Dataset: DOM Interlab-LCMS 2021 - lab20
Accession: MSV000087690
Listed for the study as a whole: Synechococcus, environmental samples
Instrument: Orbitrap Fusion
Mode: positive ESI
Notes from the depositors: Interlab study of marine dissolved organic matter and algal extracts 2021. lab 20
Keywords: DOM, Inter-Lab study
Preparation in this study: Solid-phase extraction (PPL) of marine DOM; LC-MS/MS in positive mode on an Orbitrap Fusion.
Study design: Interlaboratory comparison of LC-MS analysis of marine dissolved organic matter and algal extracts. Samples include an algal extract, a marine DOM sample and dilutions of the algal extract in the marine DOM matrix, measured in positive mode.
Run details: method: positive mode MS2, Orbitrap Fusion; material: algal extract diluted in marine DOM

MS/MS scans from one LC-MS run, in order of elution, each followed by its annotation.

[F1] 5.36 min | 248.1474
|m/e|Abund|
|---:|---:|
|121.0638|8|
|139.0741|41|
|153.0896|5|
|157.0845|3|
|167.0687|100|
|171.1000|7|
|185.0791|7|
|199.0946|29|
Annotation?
Ion C11H22NO5+, likely [M+NH4]+ of C11H18O5; structure open. Class: Keto acids and derivatives.
Peak assignments: 199.0946 = C10H15O4+ (loss of CH7NO); 185.0791 = C9H13O4+ (loss of C2H9NO); 171.1000 = C9H15O3+ (loss of C2H7NO2); 167.0687 = C9H11O3+ (loss of C2H11NO2); 153.0896 = C9H13O2+ (loss of C2H9NO3); 139.0741 = C8H11O2+; 121.0638 = C8H9O+

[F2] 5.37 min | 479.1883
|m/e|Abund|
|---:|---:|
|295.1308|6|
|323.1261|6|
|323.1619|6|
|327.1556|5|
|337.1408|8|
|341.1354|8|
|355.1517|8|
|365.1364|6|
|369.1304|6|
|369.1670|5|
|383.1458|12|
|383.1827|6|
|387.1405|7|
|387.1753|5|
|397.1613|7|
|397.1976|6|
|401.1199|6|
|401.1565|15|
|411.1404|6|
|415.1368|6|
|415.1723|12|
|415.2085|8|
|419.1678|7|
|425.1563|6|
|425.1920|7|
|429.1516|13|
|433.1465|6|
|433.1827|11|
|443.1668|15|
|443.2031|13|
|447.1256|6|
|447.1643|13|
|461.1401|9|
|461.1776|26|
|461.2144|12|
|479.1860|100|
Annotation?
Ion C24H31O10+, likely [M+H]+ of C24H30O10; structure open.
Peak assignments: 479.1860 = C24H31O10+ (precursor); 461.1776 = C24H29O9+ (loss of H2O); 443.1668 = C24H27O8+ (loss of 2 H2O); 433.1827 = C23H29O8+ (loss of CH2O2); 433.1465 = C22H25O9+ (loss of C2H6O); 429.1516 = C23H25O8+ (loss of CH6O2); 425.1563 = C24H25O7+ (loss of 3 H2O); 419.1678 = C22H27O8+ (loss of C2H4O2); 415.1723 = C23H27O7+ (loss of CH2O2 + H2O); 411.1404 = C23H23O7+ (loss of CH8O3); 401.1565 = C22H25O7+ (loss of C2H6O3); 401.1199 = C21H21O8+ (loss of C3H10O2); 397.1613 = C23H25O6+ (loss of CH6O4); 387.1405 = C21H23O7+ (loss of C3H8O3); 383.1827 = C23H27O5+ (loss of CH4O5); 383.1458 = C22H23O6+ (loss of C2H8O4); 369.1670 = C22H25O5+; 369.1304 = C21H21O6+; 365.1364 = C22H21O5+; 355.1517 = C21H23O5+; 341.1354 = C20H21O5+; 337.1408 = C21H21O4+; 327.1556 = C20H23O4+; 323.1619 = C21H23O3+; 295.1308 = C19H19O3+

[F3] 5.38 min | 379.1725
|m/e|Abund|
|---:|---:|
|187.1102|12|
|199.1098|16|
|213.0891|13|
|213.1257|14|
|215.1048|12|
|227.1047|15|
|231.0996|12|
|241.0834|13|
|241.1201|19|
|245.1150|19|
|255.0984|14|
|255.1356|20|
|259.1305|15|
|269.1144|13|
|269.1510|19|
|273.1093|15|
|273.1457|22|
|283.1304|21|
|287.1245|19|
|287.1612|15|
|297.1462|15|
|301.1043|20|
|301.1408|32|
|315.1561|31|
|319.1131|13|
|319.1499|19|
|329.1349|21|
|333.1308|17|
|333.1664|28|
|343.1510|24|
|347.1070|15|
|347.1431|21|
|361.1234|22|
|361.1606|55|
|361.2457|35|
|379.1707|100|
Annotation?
Ion C20H27O7+, likely [M+H]+ of C20H26O7; structure open.
Peak assignments: 379.1707 = C20H27O7+ (precursor); 361.1606 = C20H25O6+ (loss of H2O); 343.1510 = C20H23O5+ (loss of 2 H2O); 333.1664 = C19H25O5+ (loss of CH2O2); 333.1308 = C18H21O6+ (loss of C2H6O); 329.1349 = C19H21O5+ (loss of CH6O2); 315.1561 = C19H23O4+ (loss of CH2O2 + H2O); 301.1408 = C18H21O4+ (loss of C2H6O3); 301.1043 = C17H17O5+ (loss of C3H10O2); 297.1462 = C19H21O3+ (loss of CH6O4); 287.1612 = C18H23O3+ (loss of C2H4O4); 287.1245 = C17H19O4+ (loss of C3H8O3); 283.1304 = C18H19O3+ (loss of C2H8O4); 273.1457 = C17H21O3+; 273.1093 = C16H17O4+; 269.1510 = C18H21O2+; 269.1144 = C17H17O3+; 259.1305 = C16H19O3+; 255.1356 = C17H19O2+; 245.1150 = C15H17O3+; 241.1201 = C16H17O2+; 231.0996 = C14H15O3+; 227.1047 = C15H15O2+; 215.1048 = C14H15O2+; 213.1257 = C15H17O+; 213.0891 = C14H13O2+; 199.1098 = C14H15O+; 187.1102 = C13H15O+

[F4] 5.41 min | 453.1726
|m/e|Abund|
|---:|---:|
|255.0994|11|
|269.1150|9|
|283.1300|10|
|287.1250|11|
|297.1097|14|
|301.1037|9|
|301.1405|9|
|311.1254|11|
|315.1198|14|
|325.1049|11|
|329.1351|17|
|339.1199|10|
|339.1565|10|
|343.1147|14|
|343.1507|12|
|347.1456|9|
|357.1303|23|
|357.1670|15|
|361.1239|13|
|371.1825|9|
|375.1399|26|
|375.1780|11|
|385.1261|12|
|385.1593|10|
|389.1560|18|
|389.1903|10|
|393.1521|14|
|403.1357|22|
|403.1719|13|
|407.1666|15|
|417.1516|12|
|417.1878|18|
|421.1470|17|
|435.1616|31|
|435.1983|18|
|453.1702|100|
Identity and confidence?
Ion C22H29O10+, likely [M+H]+ of C22H28O10; structure open.
Peak assignments: 453.1702 = C22H29O10+ (precursor); 435.1616 = C22H27O9+ (loss of H2O); 421.1470 = C21H25O9+ (loss of CH4O); 417.1516 = C22H25O8+ (loss of 2 H2O); 407.1666 = C21H27O8+ (loss of CH2O2); 403.1357 = C21H23O8+ (loss of CH6O2); 393.1521 = C20H25O8+ (loss of C2H4O2); 389.1560 = C21H25O7+ (loss of CH2O2 + H2O); 385.1261 = C21H21O7+ (loss of CH8O3); 375.1780 = C21H27O6+ (loss of CH2O4); 375.1399 = C20H23O7+ (loss of C2H6O3); 361.1239 = C19H21O7+ (loss of C3H8O3); 357.1670 = C21H25O5+ (loss of CH4O5); 357.1303 = C20H21O6+ (loss of C2H8O4); 347.1456 = C19H23O6+; 343.1507 = C20H23O5+; 343.1147 = C19H19O6+; 339.1565 = C21H23O4+; 339.1199 = C20H19O5+; 329.1351 = C19H21O5+; 325.1049 = C19H17O5+; 315.1198 = C18H19O5+; 311.1254 = C19H19O4+; 301.1405 = C18H21O4+; 301.1037 = C17H17O5+; 287.1250 = C17H19O4+; 283.1300 = C18H19O3+; 269.1150 = C17H17O3+; 255.0994 = C16H15O3+

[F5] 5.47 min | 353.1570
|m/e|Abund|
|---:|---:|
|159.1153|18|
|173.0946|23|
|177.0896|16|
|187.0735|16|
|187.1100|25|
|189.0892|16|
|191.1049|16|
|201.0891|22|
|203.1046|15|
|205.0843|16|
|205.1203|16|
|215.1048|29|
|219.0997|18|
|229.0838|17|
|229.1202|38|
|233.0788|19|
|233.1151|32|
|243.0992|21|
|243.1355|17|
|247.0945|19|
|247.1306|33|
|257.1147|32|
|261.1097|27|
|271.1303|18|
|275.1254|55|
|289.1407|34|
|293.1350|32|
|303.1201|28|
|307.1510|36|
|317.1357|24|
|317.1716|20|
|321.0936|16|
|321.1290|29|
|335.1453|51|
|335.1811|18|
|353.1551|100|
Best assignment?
Ion C18H25O7+, likely [M+H]+ of C18H24O7; structure open.
Peak assignments: 353.1551 = C18H25O7+ (precursor); 335.1453 = C18H23O6+ (loss of H2O); 317.1357 = C18H21O5+ (loss of 2 H2O); 307.1510 = C17H23O5+ (loss of CH2O2); 303.1201 = C17H19O5+ (loss of CH6O2); 293.1350 = C16H21O5+ (loss of C2H4O2); 289.1407 = C17H21O4+ (loss of CH2O2 + H2O); 275.1254 = C16H19O4+ (loss of C2H6O3); 271.1303 = C17H19O3+ (loss of CH6O4); 261.1097 = C15H17O4+ (loss of C3H8O3); 257.1147 = C16H17O3+ (loss of C2H8O4); 247.1306 = C15H19O3+; 247.0945 = C14H15O4+; 243.1355 = C16H19O2+; 243.0992 = C15H15O3+; 233.1151 = C14H17O3+; 233.0788 = C13H13O4+; 229.1202 = C15H17O2+; 219.0997 = C13H15O3+; 215.1048 = C14H15O2+; 205.1203 = C13H17O2+; 205.0843 = C12H13O3+; 203.1046 = C13H15O2+; 201.0891 = C13H13O2+; 191.1049 = C12H15O2+; 189.0892 = C12H13O2+; 187.1100 = C13H15O+; 187.0735 = C12H11O2+; 177.0896 = C11H13O2+; 173.0946 = C12H13O+; 159.1153 = C12H15+

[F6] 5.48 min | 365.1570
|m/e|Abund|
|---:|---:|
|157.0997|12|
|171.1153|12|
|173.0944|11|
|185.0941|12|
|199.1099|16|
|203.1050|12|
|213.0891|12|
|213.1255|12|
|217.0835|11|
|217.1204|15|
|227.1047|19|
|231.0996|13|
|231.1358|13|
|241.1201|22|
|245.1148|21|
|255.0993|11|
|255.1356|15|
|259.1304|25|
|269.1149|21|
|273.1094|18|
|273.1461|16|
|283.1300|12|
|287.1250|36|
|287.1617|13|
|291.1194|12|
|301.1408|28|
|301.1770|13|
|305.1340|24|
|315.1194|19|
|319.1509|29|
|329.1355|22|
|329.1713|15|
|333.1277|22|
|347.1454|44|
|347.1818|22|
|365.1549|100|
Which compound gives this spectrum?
Ion formula C19H25O7+; adduct and structure open.
Peak assignments: 365.1549 = C19H25O7+ (precursor); 347.1454 = C19H23O6+ (loss of H2O); 329.1355 = C19H21O5+ (loss of 2 H2O); 319.1509 = C18H23O5+ (loss of CH2O2); 315.1194 = C18H19O5+ (loss of CH6O2); 301.1408 = C18H21O4+ (loss of CH2O2 + H2O); 291.1194 = C16H19O5+ (loss of C3H6O2); 287.1617 = C18H23O3+ (loss of CH2O4); 287.1250 = C17H19O4+ (loss of C2H6O3); 283.1300 = C18H19O3+ (loss of CH6O4); 273.1461 = C17H21O3+ (loss of C2H4O4); 273.1094 = C16H17O4+ (loss of C3H8O3); 269.1149 = C17H17O3+ (loss of C2H8O4); 259.1304 = C16H19O3+; 255.1356 = C17H19O2+; 255.0993 = C16H15O3+; 245.1148 = C15H17O3+; 241.1201 = C16H17O2+; 231.1358 = C15H19O2+; 231.0996 = C14H15O3+; 227.1047 = C15H15O2+; 217.1204 = C14H17O2+; 217.0835 = C13H13O3+; 213.1255 = C15H17O+; 213.0891 = C14H13O2+; 203.1050 = C13H15O2+; 199.1099 = C14H15O+; 185.0941 = C13H13O+; 173.0944 = C12H13O+; 171.1153 = C13H15+; 157.0997 = C12H13+

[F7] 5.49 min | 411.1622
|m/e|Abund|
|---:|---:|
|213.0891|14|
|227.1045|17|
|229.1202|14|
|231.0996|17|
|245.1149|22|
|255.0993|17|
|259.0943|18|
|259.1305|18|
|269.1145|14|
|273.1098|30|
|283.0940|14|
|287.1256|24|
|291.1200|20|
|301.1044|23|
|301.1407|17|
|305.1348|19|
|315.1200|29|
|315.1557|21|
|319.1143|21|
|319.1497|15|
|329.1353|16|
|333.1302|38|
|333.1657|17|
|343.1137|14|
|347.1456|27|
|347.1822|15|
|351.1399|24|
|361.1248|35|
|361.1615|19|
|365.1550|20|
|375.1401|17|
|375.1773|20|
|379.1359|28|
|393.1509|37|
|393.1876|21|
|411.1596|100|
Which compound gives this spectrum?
Ion C20H27O9+, likely [M+H]+ of C20H26O9; structure open.
Peak assignments: 411.1596 = C20H27O9+ (precursor); 393.1509 = C20H25O8+ (loss of H2O); 379.1359 = C19H23O8+ (loss of CH4O); 375.1401 = C20H23O7+ (loss of 2 H2O); 365.1550 = C19H25O7+ (loss of CH2O2); 361.1248 = C19H21O7+ (loss of CH6O2); 351.1399 = C18H23O7+ (loss of C2H4O2); 347.1456 = C19H23O6+ (loss of CH2O2 + H2O); 343.1137 = C19H19O6+ (loss of CH8O3); 333.1657 = C19H25O5+ (loss of CH2O4); 333.1302 = C18H21O6+ (loss of C2H6O3); 329.1353 = C19H21O5+ (loss of CH6O4); 319.1143 = C17H19O6+ (loss of C3H8O3); 315.1557 = C19H23O4+ (loss of CH4O5); 315.1200 = C18H19O5+ (loss of C2H8O4); 305.1348 = C17H21O5+; 301.1407 = C18H21O4+; 301.1044 = C17H17O5+; 291.1200 = C16H19O5+; 287.1256 = C17H19O4+; 283.0940 = C17H15O4+; 273.1098 = C16H17O4+; 269.1145 = C17H17O3+; 259.1305 = C16H19O3+; 259.0943 = C15H15O4+; 245.1149 = C15H17O3+; 231.0996 = C14H15O3+; 229.1202 = C15H17O2+; 227.1045 = C15H15O2+; 213.0891 = C14H13O2+

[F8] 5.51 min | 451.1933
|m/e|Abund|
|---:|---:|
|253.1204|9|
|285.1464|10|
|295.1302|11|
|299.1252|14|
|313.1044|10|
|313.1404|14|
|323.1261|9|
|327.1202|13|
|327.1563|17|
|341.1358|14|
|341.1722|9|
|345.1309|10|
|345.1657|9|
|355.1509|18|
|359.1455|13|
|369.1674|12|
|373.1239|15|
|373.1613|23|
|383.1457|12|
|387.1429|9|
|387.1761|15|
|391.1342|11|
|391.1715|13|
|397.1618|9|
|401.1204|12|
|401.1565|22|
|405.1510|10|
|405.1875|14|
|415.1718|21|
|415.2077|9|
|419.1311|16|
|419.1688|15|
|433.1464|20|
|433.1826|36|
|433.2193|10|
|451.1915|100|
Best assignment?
Ion C23H31O9+, likely [M+H]+ of C23H30O9; structure open.
Peak assignments: 451.1915 = C23H31O9+ (precursor); 433.1826 = C23H29O8+ (loss of H2O); 415.1718 = C23H27O7+ (loss of 2 H2O); 405.1875 = C22H29O7+ (loss of CH2O2); 405.1510 = C21H25O8+ (loss of C2H6O); 401.1565 = C22H25O7+ (loss of CH6O2); 397.1618 = C23H25O6+ (loss of 3 H2O); 391.1715 = C21H27O7+ (loss of C2H4O2); 391.1342 = C20H23O8+ (loss of C3H8O); 387.1761 = C22H27O6+ (loss of CH2O2 + H2O); 383.1457 = C22H23O6+ (loss of CH8O3); 373.1613 = C21H25O6+ (loss of C2H6O3); 373.1239 = C20H21O7+ (loss of C3H10O2); 369.1674 = C22H25O5+ (loss of CH6O4); 359.1455 = C20H23O6+ (loss of C3H8O3); 355.1509 = C21H23O5+ (loss of C2H8O4); 345.1657 = C20H25O5+; 345.1309 = C19H21O6+; 341.1722 = C21H25O4+; 341.1358 = C20H21O5+; 327.1563 = C20H23O4+; 323.1261 = C20H19O4+; 313.1404 = C19H21O4+; 299.1252 = C18H19O4+; 285.1464 = C18H21O3+; 253.1204 = C17H17O2+
